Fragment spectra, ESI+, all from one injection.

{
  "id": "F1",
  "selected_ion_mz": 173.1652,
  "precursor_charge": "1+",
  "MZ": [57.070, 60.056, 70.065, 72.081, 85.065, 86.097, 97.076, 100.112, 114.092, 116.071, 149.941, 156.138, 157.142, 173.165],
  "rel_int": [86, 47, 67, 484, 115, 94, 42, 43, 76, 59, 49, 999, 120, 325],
  "ion": ["C4H9+", "", "C4H8N+", "C4H10N+", "C5H9O+ loss of C4H12N2", "C5H12N+ loss of C4H9NO", "", "C6H14N+ loss of C3H7NO", "C6H12NO+ loss of C3H9N", "", "", "C9H18NO+ loss of NH3", "", "C9H21N2O+ (precursor)"]
}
C9H21N2O+; most likely C9H20N2O as [M+H]+. No structure assigned. Observed at 33 s.

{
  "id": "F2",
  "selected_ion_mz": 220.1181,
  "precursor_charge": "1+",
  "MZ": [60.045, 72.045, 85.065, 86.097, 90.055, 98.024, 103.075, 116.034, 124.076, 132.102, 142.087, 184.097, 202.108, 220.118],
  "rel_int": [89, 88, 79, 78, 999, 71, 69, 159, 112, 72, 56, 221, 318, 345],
  "ion": ["", "C3H6NO+", "C5H9O+", "C5H12N+", "C3H8NO2+", "C4H4NO2+", "C5H11O2+", "C4H6NO3+", "C7H10NO+ loss of C2H8O4", "", "C7H12NO2+ loss of C2H6O3", "C9H14NO3+ loss of 2 H2O", "C9H16NO4+ loss of H2O", "C9H18NO5+ (precursor)"]
}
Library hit: pantothenic acid; C9H17NO5; [M+H]+; CC(C)(CO)C(O)C(=O)NCCC(=O)O. Belongs to Organooxygen compounds. Observed at 34 s.

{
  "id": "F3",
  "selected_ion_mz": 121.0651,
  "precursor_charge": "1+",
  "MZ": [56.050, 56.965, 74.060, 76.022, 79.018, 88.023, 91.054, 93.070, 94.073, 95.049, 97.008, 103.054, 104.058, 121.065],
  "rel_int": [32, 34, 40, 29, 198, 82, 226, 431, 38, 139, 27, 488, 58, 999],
  "ion": ["", "", "", "", "C5H3O+ loss of C3H6", "", "C7H7+ loss of CH2O", "C7H9+ loss of CO", "", "C6H7O+ loss of C2H2", "", "C8H7+ loss of H2O", "", "C8H9O+ (precursor)"]
}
Composition C8H9O+; not identified further. Observed at 36 s.

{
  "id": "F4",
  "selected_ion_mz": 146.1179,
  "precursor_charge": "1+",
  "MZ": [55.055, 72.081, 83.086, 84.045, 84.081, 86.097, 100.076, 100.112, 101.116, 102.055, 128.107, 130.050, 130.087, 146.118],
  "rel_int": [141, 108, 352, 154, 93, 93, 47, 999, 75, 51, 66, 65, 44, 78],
  "ion": ["C4H7+ loss of C3H9NO2", "C4H10N+ loss of C3H6O2", "C6H11+ loss of CH5NO2", "C4H6NO+ loss of C3H10O", "C5H10N+ loss of C2H6O2", "C5H12N+ loss of C2H4O2", "C5H10NO+ loss of C2H6O", "C6H14N+ loss of CH2O2", "", "C4H8NO2+ loss of C3H8", "C7H14NO+ loss of H2O", "", "C6H12NO2+ loss of CH4", "C7H16NO2+ (precursor)"]
}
Composition C7H16NO2+; not identified further. Class: Carboxylic acids and derivatives. Observed at 37 s.

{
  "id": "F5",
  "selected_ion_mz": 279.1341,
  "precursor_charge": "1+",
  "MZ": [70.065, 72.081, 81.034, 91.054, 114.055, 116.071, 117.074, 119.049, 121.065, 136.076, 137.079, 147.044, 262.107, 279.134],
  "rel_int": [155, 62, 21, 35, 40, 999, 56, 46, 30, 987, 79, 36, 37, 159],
  "ion": ["C4H8N+ pyrrolinium (proline/pyrrolidine immonium)", "C4H10N+", "", "C7H7+ benzyl/tropylium", "C5H8NO2+", "C5H10NO2+", "", "C8H7O+", "C8H9O+", "C8H10NO+ tyrosine immonium", "", "C9H7O2+", "C14H16NO4+ loss of NH3", "C14H19N2O4+ (precursor)"]
}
Level 2: tyrosyl-proline | C14H18N2O4 | [M+H]+ | NC(Cc1ccc(O)cc1)C(=O)N1CCCC1C(=O)O. Compound class: Carboxylic acids and derivatives. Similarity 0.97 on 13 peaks. Observed at 38 s.

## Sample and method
Organism: Homo sapiens
Acquired on: Q Exactive
Preparation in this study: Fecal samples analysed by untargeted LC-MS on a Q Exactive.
Clinical group: inflammatory bowel disease
Material: feces
Study: IBD Stool Samples Metabolomics
Keywords: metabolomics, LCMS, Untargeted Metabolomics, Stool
